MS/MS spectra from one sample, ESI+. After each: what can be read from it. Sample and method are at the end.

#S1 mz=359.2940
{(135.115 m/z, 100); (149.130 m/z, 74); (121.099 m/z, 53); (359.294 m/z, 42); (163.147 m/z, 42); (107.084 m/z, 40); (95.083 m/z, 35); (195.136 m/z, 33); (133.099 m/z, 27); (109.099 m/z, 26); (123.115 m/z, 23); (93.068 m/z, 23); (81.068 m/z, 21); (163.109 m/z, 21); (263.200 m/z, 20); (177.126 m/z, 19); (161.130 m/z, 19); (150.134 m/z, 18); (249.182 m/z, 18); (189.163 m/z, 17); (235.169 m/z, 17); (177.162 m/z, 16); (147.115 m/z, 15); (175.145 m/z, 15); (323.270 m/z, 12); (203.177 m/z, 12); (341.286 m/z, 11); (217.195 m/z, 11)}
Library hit: Lithocholic acid; C24H40O3; [M+H-H2O]+; C1C(O)CCC2(C)C1CCC1C2CCC2(C)C(C(C)CCC(=O)O)CCC12. Stereochemistry is not determined. Class: Lipids and lipid-like molecules / Steroids and steroid derivatives. RT = 6.7 min.
Peaks: 359.294 = C24H39O2+ precursor; 323.270 = C24H35+ (2 H2O lost); 263.200 = C17H27O2+ (C7H12 lost); 249.182 = C16H25O2+ (C8H14 lost); 235.169 = C15H23O2+ (C9H16 lost); 217.195 = C16H25+ (C8H14O2 lost); 203.177 = C15H23+ (C9H16O2 lost); 195.136 = C12H19O2+ (C12H20 lost); 189.163 = C14H21+ (C10H18O2 lost); 177.162 = C13H21+ (C11H18O2 lost); 177.126 = C12H17O+ (C12H22O lost); 175.145 = C13H19+ (C11H20O2 lost); 163.147 = C12H19+ (C12H20O2 lost); 163.109 = C11H15O+ (C13H24O lost); 161.130 = C12H17+ (C12H22O2 lost); 149.130 = C11H17+; 147.115 = C11H15+; 135.115 = C10H15+; 133.099 = C10H13+; 123.115 = C9H15+; 121.099 = C9H13+; 109.099 = C8H13+; 107.084 = C8H11+; 95.083 = C7H11+

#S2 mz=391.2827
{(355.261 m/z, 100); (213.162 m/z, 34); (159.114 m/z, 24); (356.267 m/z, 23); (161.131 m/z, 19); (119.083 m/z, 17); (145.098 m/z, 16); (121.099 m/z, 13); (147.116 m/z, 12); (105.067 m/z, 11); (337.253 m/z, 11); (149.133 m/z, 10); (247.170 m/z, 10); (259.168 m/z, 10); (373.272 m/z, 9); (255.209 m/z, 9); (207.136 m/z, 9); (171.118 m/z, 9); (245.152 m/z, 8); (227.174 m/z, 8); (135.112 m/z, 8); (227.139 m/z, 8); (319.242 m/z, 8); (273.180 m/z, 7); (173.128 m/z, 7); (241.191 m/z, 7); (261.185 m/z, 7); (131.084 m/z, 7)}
The ion is C24H39O4+. Class: Steroids and steroid derivatives. Estimated probability 1.00. RT = 5.2 min.
Peaks: 373.272 = C24H37O3+ (H2O lost); 355.261 = C24H35O2+ (2 H2O lost); 319.242 = C24H31+ (H8O4 lost); 273.180 = C18H25O2+ (C6H14O2 lost); 259.168 = C17H23O2+ (C7H16O2 lost); 255.209 = C19H27+ (C5H12O4 lost); 245.152 = C16H21O2+ (C8H18O2 lost); 241.191 = C18H25+ (C6H14O4 lost); 213.162 = C16H21+ (C8H18O4 lost); 207.136 = C13H19O2+ (C11H20O2 lost); 161.131 = C12H17+; 159.114 = C12H15+; 147.116 = C11H15+; 145.098 = C11H13+; 131.084 = C10H11+; 121.099 = C9H13+; 119.083 = C9H11+; 105.067 = C8H9+

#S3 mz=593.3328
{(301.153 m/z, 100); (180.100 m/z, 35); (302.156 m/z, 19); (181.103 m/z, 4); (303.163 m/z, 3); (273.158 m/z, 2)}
The ion is C33H45N4O6+. Class: Tetrapyrroles and derivatives. Estimated probability 1.00. RT = 6.5 min.
Peaks: 180.100 = C10H14NO2+

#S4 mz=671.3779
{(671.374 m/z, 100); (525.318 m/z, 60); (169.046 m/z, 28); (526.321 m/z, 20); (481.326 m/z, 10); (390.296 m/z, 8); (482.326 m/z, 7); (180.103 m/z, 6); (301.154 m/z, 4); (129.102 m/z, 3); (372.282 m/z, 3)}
No confident match or formula. RT = 5.2 min

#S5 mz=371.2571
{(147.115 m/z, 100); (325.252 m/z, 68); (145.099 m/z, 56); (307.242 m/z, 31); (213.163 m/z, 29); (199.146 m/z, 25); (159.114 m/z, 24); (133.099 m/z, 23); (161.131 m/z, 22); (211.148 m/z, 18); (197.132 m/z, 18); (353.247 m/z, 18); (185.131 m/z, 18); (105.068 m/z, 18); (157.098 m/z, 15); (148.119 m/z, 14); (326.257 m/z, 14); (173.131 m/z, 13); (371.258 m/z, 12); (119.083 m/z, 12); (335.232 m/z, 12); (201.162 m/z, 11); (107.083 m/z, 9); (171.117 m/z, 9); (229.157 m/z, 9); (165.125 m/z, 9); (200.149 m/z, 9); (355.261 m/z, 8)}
The ion is C24H35O3+. Class: Steroids and steroid derivatives. Estimated probability 1.00. RT = 5.7 min.
Peaks: 371.258 = C24H35O3+ precursor; 353.247 = C24H33O2+ (H2O lost); 335.232 = C24H31O+ (2 H2O lost); 325.252 = C23H33O+ (CH2O2 lost); 307.242 = C23H31+ (CH2O2 + H2O lost); 229.157 = C16H21O+ (C8H14O2 lost); 213.163 = C16H21+ (C8H14O3 lost); 211.148 = C16H19+ (C8H16O3 lost); 201.162 = C15H21+ (C9H14O3 lost); 199.146 = C15H19+ (C9H16O3 lost); 197.132 = C15H17+ (C9H18O3 lost); 185.131 = C14H17+ (C10H18O3 lost); 173.131 = C13H17+ (C11H18O3 lost); 165.125 = C11H17O+; 161.131 = C12H17+; 159.114 = C12H15+; 157.098 = C12H13+; 147.115 = C11H15+; 145.099 = C11H13+; 133.099 = C10H13+; 119.083 = C9H11+; 107.083 = C8H11+; 105.068 = C8H9+

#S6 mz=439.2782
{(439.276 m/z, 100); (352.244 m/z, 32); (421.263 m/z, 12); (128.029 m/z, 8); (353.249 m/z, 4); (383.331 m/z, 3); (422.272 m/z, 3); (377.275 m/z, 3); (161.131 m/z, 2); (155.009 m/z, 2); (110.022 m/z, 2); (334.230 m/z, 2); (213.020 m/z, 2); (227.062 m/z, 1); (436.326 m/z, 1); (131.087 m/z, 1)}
Ion C21H40N2NaO6+, likely [M+Na]+ of C21H40N2O6; structure open. Class: Carboxylic acids and derivatives. Estimated probability 0.96. RT = 6.2 min.
Peaks: 439.276 = C21H40N2NaO6+ precursor; 421.263 = C21H38N2NaO5+ (H2O lost); 377.275 = C20H38N2NaO3+ (CH2O3 lost); 334.230 = C18H33NNaO3+ (C3H7NO3 lost); 161.131 = C12H17+; 128.029 = C3H7NNaO3+; 110.022 = C5H4NO2+
Chance of each structure for C21H40N2O6 [M+Na]+: CCCCCCCCCCCCCC(O)CC(=O)NCC(=O)NC(CO)C(=O)O (in silico) 0.07; CC(C)CCCCCCCCCCC(O)CC(=O)NCC(=O)NC(CO)C(=O)O (in silico) 0.05; other 0.88

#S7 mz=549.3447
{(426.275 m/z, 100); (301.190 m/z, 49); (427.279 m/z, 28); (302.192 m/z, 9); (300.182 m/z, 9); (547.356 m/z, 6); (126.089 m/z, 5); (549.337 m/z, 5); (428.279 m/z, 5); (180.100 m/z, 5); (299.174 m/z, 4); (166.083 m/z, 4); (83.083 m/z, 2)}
Ion C32H45N4O4+, likely [M+H]+ of C32H44N4O4; structure open. Class: Tetrapyrroles and derivatives. Estimated probability 0.91. RT = 4.6 min.
Peaks: 549.337 = C32H45N4O4+ precursor; 180.100 = C10H14NO2+; 126.089 = C7H12NO+

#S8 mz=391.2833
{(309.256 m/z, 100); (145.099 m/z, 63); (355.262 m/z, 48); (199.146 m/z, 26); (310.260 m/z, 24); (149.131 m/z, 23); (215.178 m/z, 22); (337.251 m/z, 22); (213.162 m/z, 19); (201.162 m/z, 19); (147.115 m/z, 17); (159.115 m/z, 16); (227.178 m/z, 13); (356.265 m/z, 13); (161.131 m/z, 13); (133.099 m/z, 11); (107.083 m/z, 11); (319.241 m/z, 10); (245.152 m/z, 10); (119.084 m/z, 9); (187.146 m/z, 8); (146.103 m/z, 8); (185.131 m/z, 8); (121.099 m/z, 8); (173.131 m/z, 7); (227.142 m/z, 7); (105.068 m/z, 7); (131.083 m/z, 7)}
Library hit: 12-Ketolithocholic acid; C24H38O4; [M+H]+; CC(CCC(=O)O)C1CCC2C3CCC4CC(O)CCC4(C)C3CC(=O)C12C. (Lipids and lipid-like molecules > Steroids and steroid derivatives). RT = 5.6 min.
Peaks: 355.262 = C24H35O2+ (2 H2O lost); 337.251 = C24H33O+ (3 H2O lost); 319.241 = C24H31+ (H8O4 lost); 309.256 = C23H33+ (CH6O4 lost); 245.152 = C16H21O2+ (C8H18O2 lost); 227.178 = C17H23+ (C7H16O4 lost); 215.178 = C16H23+ (C8H16O4 lost); 213.162 = C16H21+ (C8H18O4 lost); 201.162 = C15H21+ (C9H18O4 lost); 199.146 = C15H19+ (C9H20O4 lost); 187.146 = C14H19+; 185.131 = C14H17+; 173.131 = C13H17+; 161.131 = C12H17+; 159.115 = C12H15+; 149.131 = C11H17+; 147.115 = C11H15+; 145.099 = C11H13+; 133.099 = C10H13+; 131.083 = C10H11+; 121.099 = C9H13+; 119.084 = C9H11+; 107.083 = C8H11+; 105.068 = C8H9+

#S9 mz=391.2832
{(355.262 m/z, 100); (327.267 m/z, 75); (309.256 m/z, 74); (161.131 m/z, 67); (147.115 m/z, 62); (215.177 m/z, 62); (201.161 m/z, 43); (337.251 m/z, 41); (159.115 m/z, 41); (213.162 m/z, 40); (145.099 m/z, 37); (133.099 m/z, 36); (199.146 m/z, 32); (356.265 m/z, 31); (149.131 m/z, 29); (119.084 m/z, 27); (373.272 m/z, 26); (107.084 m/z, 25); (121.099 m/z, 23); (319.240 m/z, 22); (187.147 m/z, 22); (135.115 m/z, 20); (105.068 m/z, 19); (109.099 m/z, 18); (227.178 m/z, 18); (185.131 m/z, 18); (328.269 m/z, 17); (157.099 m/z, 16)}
[M+H]+, C24H38O4, CC(CCC(=O)O)C1CCC2C3CCC4CC(O)CCC4(C)C3CC(=O)C12C, 12-Ketolithocholic acid [level 2] Stereochemistry is not determined. Class: Steroids and steroid derivatives. RT = 5.4 min.
Peaks: 373.272 = C24H37O3+ (H2O lost); 355.262 = C24H35O2+ (2 H2O lost); 337.251 = C24H33O+ (3 H2O lost); 327.267 = C23H35O+ (CH2O2 + H2O lost); 319.240 = C24H31+ (H8O4 lost); 309.256 = C23H33+ (CH6O4 lost); 227.178 = C17H23+ (C7H16O4 lost); 215.177 = C16H23+ (C8H16O4 lost); 213.162 = C16H21+ (C8H18O4 lost); 201.161 = C15H21+ (C9H18O4 lost); 199.146 = C15H19+ (C9H20O4 lost); 187.147 = C14H19+; 185.131 = C14H17+; 161.131 = C12H17+; 159.115 = C12H15+; 157.099 = C12H13+; 149.131 = C11H17+; 147.115 = C11H15+; 145.099 = C11H13+; 135.115 = C10H15+; 133.099 = C10H13+; 121.099 = C9H13+; 119.084 = C9H11+; 109.099 = C8H13+; 107.084 = C8H11+; 105.068 = C8H9+

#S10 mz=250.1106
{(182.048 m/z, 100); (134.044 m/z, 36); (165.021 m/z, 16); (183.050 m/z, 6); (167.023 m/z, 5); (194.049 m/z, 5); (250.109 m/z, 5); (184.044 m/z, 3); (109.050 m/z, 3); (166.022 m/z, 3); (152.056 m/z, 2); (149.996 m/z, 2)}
Ion C11H16N5S+, likely [M+H]+ of C11H15N5S; structure open. Class: Imidazopyrimidines. Estimated probability 0.98. RT = 4.4 min.
Peaks: 250.109 = C11H16N5S+ precursor; 194.049 = C7H8N5S+ (C4H8 lost); 182.048 = C6H8N5S+ (C5H8 lost); 165.021 = C6H5N4S+ (C5H11N lost); 134.044 = C5H4N5+ (C6H12S lost)
Chance of each structure for C11H15N5S [M+H]+: N-(3-methylbut-2-enyl)-2-methylsulfanyl-7H-purin-6-amine, CSc1nc(NCC=C(C)C)c2[nH]cnc2n1 0.34; other 0.66

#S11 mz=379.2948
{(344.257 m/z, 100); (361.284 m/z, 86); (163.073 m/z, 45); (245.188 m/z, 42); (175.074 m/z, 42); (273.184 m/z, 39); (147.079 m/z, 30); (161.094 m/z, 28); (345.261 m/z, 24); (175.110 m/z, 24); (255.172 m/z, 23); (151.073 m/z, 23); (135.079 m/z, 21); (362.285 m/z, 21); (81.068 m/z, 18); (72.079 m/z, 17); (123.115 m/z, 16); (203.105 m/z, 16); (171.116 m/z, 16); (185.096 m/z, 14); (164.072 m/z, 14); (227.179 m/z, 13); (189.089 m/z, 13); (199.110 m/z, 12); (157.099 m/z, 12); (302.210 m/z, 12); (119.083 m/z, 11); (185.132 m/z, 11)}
Ion formula probably C22H39N2O3+. Estimated probability 0.54. RT = 4.8 min.
Peaks: 361.284 = C22H37N2O2+ (H2O lost); 344.257 = C22H34NO2+ (H2O + NH3 lost); 302.210 = C19H28NO2+ (C3H11NO lost); 245.188 = C17H25O+ (C5H14N2O2 lost); 203.105 = C13H15O2+ (C9H24N2O lost); 199.110 = C14H15O+ (C8H24N2O2 lost); 189.089 = C12H13O2+ (C10H26N2O lost); 185.132 = C14H17+ (C8H22N2O3 lost); 185.096 = C13H13O+ (C9H26N2O2 lost); 175.110 = C12H15O+; 175.074 = C11H11O2+; 171.116 = C13H15+; 163.073 = C10H11O2+; 161.094 = C11H13O+; 157.099 = C12H13+; 151.073 = C9H11O2+; 147.079 = C10H11O+; 135.079 = C9H11O+; 123.115 = C9H15+; 119.083 = C9H11+; 81.068 = C6H9+; 72.079 = C4H10N+

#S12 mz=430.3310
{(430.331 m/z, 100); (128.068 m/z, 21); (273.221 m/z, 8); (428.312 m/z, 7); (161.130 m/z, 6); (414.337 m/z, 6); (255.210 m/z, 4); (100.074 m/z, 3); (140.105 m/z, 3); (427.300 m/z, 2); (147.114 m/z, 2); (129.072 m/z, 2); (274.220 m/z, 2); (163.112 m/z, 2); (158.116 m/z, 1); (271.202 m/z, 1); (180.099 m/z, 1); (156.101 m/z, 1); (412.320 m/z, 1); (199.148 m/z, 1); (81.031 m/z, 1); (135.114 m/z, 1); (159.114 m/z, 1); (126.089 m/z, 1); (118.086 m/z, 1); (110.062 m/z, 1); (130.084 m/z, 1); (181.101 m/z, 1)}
The ion is C27H44NO3+. Class: Steroids and steroid derivatives. Estimated probability 1.00. RT = 4.2 min.
Peaks: 430.331 = C27H44NO3+ precursor; 412.320 = C27H42NO2+ (H2O lost); 273.221 = C19H29O+ (C8H15NO2 lost); 271.202 = C19H27O+ (C8H17NO2 lost); 255.210 = C19H27+ (C8H17NO3 lost); 199.148 = C15H19+; 181.101 = C14H13+; 180.099 = C10H14NO2+; 163.112 = C11H15O+; 161.130 = C12H17+; 159.114 = C12H15+; 158.116 = C8H16NO2+; 156.101 = C8H14NO2+; 147.114 = C11H15+; 140.105 = C8H14NO+; 135.114 = C10H15+; 130.084 = C6H12NO2+; 128.068 = C6H10NO2+; 126.089 = C7H12NO+; 118.086 = C5H12NO2+; 100.074 = C5H10NO+; 81.031 = C5H5O+

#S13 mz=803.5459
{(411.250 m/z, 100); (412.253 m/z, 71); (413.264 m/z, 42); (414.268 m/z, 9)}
Unassigned. RT = 5.6 min

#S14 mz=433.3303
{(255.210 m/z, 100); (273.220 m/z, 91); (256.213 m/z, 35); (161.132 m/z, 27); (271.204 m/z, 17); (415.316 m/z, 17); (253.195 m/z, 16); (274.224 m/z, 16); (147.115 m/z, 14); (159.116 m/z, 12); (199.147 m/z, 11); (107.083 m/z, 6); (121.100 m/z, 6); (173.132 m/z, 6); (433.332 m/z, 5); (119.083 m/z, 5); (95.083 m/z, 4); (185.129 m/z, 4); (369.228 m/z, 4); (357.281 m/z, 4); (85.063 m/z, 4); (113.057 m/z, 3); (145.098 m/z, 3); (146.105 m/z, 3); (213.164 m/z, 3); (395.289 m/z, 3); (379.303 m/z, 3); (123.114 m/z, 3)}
Ion C27H45O4+, likely [M+H]+ of C27H44O4; structure open. Estimated probability 0.96. RT = 6.6 min.
Peaks: 415.316 = C27H43O3+ (H2O lost); 273.220 = C19H29O+ (C8H16O3 lost); 271.204 = C19H27O+ (C8H18O3 lost); 255.210 = C19H27+ (C8H18O4 lost); 199.147 = C15H19+; 185.129 = C14H17+; 173.132 = C13H17+; 161.132 = C12H17+; 159.116 = C12H15+; 147.115 = C11H15+; 121.100 = C9H13+; 119.083 = C9H11+; 107.083 = C8H11+

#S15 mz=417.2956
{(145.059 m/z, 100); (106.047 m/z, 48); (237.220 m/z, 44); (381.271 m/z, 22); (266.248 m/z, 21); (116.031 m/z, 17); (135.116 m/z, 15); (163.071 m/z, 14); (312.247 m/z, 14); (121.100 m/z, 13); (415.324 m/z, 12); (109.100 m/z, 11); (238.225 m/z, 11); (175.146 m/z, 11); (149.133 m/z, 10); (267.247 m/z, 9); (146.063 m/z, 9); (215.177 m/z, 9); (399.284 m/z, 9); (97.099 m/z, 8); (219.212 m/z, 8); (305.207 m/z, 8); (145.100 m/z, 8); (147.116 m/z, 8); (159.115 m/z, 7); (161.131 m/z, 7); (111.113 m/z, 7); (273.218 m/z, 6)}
Ion C21H41N2O6+, likely [M+H]+ of C21H40N2O6; structure open. Class: Carboxylic acids and derivatives. Estimated probability 0.94. RT = 6.2 min.
Peaks: 399.284 = C21H39N2O5+ (H2O lost); 381.271 = C21H37N2O4+ (2 H2O lost); 312.247 = C18H34NO3+ (C3H7NO3 lost); 305.207 = C19H29O3+ (C2H12N2O3 lost); 273.218 = C19H29O+ (C2H12N2O5 lost); 266.248 = C17H32NO+ (C4H9NO5 lost); 237.220 = C16H29O+ (C5H12N2O5 lost); 215.177 = C16H23+; 175.146 = C13H19+; 163.071 = C5H11N2O4+; 161.131 = C12H17+; 159.115 = C12H15+; 147.116 = C11H15+; 145.100 = C11H13+; 145.059 = C5H9N2O3+; 135.116 = C10H15+; 121.100 = C9H13+; 116.031 = C4H6NO3+; 109.100 = C8H13+; 106.047 = C3H8NO3+; 97.099 = C7H13+
Chance of each structure for C21H40N2O6 [M+H]+: CCCCCCCCCCCCCC(O)CC(=O)NCC(=O)NC(CO)C(=O)O (in silico) 0.13; CC(C)CCCCCCCCCCC(O)CC(=O)NCC(=O)NC(CO)C(=O)O (in silico) 0.07; other 0.80

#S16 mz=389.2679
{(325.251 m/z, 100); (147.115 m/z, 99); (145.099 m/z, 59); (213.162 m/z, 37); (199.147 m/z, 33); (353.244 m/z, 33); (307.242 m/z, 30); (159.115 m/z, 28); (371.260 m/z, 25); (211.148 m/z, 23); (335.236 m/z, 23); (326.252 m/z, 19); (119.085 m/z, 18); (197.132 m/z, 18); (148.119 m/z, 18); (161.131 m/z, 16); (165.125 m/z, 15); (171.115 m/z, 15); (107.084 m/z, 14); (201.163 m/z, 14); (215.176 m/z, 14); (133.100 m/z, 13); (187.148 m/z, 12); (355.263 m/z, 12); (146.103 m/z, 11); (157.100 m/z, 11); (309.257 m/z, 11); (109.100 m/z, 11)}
The ion is C24H37O4+. Class: Steroids and steroid derivatives. Estimated probability 1.00. RT = 5.7 min.
Peaks: 353.244 = C24H33O2+ (2 H2O lost); 335.236 = C24H31O+ (3 H2O lost); 325.251 = C23H33O+ (CH2O2 + H2O lost); 309.257 = C23H33+ (CH4O4 lost); 307.242 = C23H31+ (CH6O4 lost); 215.176 = C16H23+ (C8H14O4 lost); 213.162 = C16H21+ (C8H16O4 lost); 201.163 = C15H21+ (C9H16O4 lost); 199.147 = C15H19+ (C9H18O4 lost); 197.132 = C15H17+ (C9H20O4 lost); 187.148 = C14H19+; 171.115 = C13H15+; 165.125 = C11H17O+; 161.131 = C12H17+; 159.115 = C12H15+; 157.100 = C12H13+; 147.115 = C11H15+; 145.099 = C11H13+; 133.100 = C10H13+; 119.085 = C9H11+; 109.100 = C8H13+; 107.084 = C8H11+

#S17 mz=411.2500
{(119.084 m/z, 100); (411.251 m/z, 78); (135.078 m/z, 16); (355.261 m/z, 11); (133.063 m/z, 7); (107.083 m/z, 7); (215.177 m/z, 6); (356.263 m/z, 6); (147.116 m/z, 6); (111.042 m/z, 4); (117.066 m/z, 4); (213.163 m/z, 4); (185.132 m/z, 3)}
Ion C24H36NaO4+, likely [M+Na]+ of C24H36O4; structure open. Class: Steroids and steroid derivatives. Estimated probability 0.96. RT = 5.7 min.
Peaks: 411.251 = C24H36NaO4+ precursor; 215.177 = C16H23+ (C8H13NaO4 lost); 147.116 = C11H15+; 119.084 = C9H11+
Chance of each structure for C24H36O4 [M+Na]+: 3,12-Diketocholanic acid, CC(CCC(=O)O)C1CCC2C3CCC4CC(=O)CCC4(C)C3CC(=O)C12C 0.45; 7alpha-hydroxy-3-oxochol-4-en-24-oate, CC(CCC(=O)O)C1CCC2C3C(O)CC4=CC(=O)CCC4(C)C3CCC12C 0.23; 3,6-Diketocholanic acid, CC(CCC(=O)O)C1CCC2C3CC(=O)C4CC(=O)CCC4(C)C3CCC12C 0.08; other 0.24

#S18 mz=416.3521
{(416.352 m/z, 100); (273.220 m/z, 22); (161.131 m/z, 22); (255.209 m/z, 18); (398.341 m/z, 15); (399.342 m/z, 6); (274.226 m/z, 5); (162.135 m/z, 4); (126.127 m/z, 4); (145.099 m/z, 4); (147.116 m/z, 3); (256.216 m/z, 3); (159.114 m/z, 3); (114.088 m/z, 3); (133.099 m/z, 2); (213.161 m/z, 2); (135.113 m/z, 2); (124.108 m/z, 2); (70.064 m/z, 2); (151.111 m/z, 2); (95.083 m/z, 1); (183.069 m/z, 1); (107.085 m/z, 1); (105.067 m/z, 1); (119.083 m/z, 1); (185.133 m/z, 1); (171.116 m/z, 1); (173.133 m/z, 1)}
[M+H]+ of C27H45NO2. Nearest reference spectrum Tomatidine, CC1CCC2(NC1)OC1CC3C4CCC5CC(O)CCC5(C)C4CCC3(C)C1C2C; the fit is partial, so an isomer is as likely. Compound class: Lipids and lipid-like molecules / Steroids and steroid derivatives. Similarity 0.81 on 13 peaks. RT = 5.0 min.
Peaks: 416.352 = C27H46NO2+ precursor; 398.341 = C27H44NO+ (H2O lost); 273.220 = C19H29O+ (C8H17NO lost); 255.209 = C19H27+ (C8H19NO2 lost); 161.131 = C12H17+; 159.114 = C12H15+; 147.116 = C11H15+; 145.099 = C11H13+; 126.127 = C8H16N+; 107.085 = C8H11+; 70.064 = C4H8N+

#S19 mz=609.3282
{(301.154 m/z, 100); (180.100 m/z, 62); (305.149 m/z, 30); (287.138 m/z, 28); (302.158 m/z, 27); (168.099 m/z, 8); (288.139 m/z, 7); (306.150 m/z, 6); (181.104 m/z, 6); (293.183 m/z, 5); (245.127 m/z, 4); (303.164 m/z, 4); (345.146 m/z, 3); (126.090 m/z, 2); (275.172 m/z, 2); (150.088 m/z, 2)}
Ion C33H45N4O7+, likely [M+H]+ of C33H44N4O7; structure open. Class: Tetrapyrroles and derivatives. Estimated probability 0.97. RT = 4.8 min.
Peaks: 293.183 = C16H25N2O3+; 245.127 = C14H17N2O2+; 180.100 = C10H14NO2+; 168.099 = C9H14NO2+

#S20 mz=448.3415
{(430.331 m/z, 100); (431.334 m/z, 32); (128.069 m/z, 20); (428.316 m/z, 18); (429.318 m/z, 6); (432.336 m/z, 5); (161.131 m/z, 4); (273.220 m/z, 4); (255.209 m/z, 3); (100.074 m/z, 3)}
The ion is C27H46NO4+. Class: Steroids and steroid derivatives. Estimated probability 1.00. RT = 4.2 min.
Peaks: 430.331 = C27H44NO3+ (H2O lost); 161.131 = C12H17+; 128.069 = C6H10NO2+

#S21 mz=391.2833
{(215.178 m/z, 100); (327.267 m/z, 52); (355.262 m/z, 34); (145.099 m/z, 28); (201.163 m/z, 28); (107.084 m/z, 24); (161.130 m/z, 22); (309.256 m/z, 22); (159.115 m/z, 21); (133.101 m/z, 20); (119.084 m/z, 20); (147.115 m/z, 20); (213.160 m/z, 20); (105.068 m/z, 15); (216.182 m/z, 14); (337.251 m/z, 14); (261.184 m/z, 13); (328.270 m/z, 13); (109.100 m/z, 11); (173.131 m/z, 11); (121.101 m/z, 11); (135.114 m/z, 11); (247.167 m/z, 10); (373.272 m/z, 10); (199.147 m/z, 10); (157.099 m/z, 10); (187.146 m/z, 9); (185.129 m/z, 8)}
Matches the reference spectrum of 12-Ketolithocholic acid. Formula C24H38O4, ion [M+H]+, structure CC(CCC(=O)O)C1CCC2C3CCC4CC(O)CCC4(C)C3CC(=O)C12C. Belongs to Lipids and lipid-like molecules / Steroids and steroid derivatives. RT = 5.4 min.
Peaks: 373.272 = C24H37O3+ (H2O lost); 355.262 = C24H35O2+ (2 H2O lost); 337.251 = C24H33O+ (3 H2O lost); 327.267 = C23H35O+ (CH2O2 + H2O lost); 309.256 = C23H33+ (CH6O4 lost); 261.184 = C17H25O2+ (C7H14O2 lost); 247.167 = C16H23O2+ (C8H16O2 lost); 215.178 = C16H23+ (C8H16O4 lost); 213.160 = C16H21+ (C8H18O4 lost); 201.163 = C15H21+ (C9H18O4 lost); 199.147 = C15H19+ (C9H20O4 lost); 187.146 = C14H19+; 185.129 = C14H17+; 173.131 = C13H17+; 161.130 = C12H17+; 159.115 = C12H15+; 157.099 = C12H13+; 147.115 = C11H15+; 145.099 = C11H13+; 135.114 = C10H15+; 133.101 = C10H13+; 121.101 = C9H13+; 119.084 = C9H11+; 109.100 = C8H13+; 107.084 = C8H11+; 105.068 = C8H9+

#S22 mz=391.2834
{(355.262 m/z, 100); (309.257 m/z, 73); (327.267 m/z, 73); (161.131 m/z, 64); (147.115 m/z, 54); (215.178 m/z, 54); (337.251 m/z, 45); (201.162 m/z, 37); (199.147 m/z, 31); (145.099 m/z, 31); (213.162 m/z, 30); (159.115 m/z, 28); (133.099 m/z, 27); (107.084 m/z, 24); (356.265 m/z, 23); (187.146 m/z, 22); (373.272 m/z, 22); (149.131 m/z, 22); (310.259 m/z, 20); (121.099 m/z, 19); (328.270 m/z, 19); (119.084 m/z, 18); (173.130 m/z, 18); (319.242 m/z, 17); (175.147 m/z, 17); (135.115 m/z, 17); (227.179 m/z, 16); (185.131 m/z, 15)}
[M+H]+, C24H38O4, CC(CCC(=O)O)C1CCC2C3CCC4CC(O)CCC4(C)C3CC(=O)C12C, 12-Ketolithocholic acid [level 2] Regioisomers cannot be ruled out by MS2. (Lipids and lipid-like molecules / Steroids and steroid derivatives). RT = 5.4 min.
Peaks: 373.272 = C24H37O3+ (H2O lost); 355.262 = C24H35O2+ (2 H2O lost); 337.251 = C24H33O+ (3 H2O lost); 327.267 = C23H35O+ (CH2O2 + H2O lost); 319.242 = C24H31+ (H8O4 lost); 309.257 = C23H33+ (CH6O4 lost); 227.179 = C17H23+ (C7H16O4 lost); 215.178 = C16H23+ (C8H16O4 lost); 213.162 = C16H21+ (C8H18O4 lost); 201.162 = C15H21+ (C9H18O4 lost); 199.147 = C15H19+ (C9H20O4 lost); 187.146 = C14H19+; 185.131 = C14H17+; 175.147 = C13H19+; 173.130 = C13H17+; 161.131 = C12H17+; 159.115 = C12H15+; 149.131 = C11H17+; 147.115 = C11H15+; 145.099 = C11H13+; 135.115 = C10H15+; 133.099 = C10H13+; 121.099 = C9H13+; 119.084 = C9H11+; 107.084 = C8H11+

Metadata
Source: Homo sapiens
Mass spectrometer: maXis
Preparation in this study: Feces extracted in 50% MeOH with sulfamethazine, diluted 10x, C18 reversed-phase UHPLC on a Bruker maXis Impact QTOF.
Method: C18 RP-UHPLC, Bruker maXis Impact
Extract: 50% methanol
Treatment: no buffer
Material: feces
Clinical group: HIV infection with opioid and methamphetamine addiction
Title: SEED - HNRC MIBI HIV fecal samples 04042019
